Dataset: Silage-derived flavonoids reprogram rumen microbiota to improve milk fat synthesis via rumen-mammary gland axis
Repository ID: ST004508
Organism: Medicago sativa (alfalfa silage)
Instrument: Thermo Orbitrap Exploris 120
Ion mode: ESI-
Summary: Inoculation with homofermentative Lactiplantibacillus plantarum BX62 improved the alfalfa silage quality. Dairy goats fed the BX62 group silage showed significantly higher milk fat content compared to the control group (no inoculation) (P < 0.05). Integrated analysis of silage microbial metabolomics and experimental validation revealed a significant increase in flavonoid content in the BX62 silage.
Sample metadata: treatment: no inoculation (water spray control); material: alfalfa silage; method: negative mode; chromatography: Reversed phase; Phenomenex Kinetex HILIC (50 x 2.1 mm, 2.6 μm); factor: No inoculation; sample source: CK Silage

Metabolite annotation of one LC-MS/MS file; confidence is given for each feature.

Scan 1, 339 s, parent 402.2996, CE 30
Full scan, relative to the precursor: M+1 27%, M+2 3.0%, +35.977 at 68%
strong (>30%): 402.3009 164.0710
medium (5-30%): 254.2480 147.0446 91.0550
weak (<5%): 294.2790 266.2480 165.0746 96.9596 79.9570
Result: Composition C25H40NO3-; not identified further.
Annotated peaks: 402.3009 precursor | 294.2790 C19H36NO- | 266.2480 C17H32NO- | 254.2480 C16H32NO- | 164.0710 C9H10NO2- | 147.0446 C9H7O2- | 91.0550 C7H7-

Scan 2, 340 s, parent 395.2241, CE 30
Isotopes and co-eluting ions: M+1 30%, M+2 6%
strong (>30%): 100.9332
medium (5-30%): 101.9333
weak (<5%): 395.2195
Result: No confident match or formula.

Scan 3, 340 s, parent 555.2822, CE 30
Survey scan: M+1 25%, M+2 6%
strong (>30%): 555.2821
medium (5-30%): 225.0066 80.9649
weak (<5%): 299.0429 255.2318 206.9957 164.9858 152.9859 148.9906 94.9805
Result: Composition C25H47O11S-; not identified further. Likely class: Glycerolipids.
Annotated peaks: 555.2821 precursor | 299.0429 C9H15O9S- | 255.2318 C16H31O2- | 225.0066 C6H9O7S- | 206.9957 C6H7O6S- | 164.9858 C4H5O5S- | 152.9859 C3H5O5S- | 148.9906 C4H5O4S- | 94.9805 CH3O3S- | 80.9649 HO3S-

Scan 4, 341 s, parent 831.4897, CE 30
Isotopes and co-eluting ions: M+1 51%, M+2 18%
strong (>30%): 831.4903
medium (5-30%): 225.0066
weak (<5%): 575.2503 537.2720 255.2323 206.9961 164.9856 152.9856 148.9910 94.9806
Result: Unassigned.

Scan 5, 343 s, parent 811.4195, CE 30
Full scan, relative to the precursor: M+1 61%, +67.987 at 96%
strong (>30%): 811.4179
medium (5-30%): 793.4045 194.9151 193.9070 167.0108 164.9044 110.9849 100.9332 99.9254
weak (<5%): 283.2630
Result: No confident match or formula.
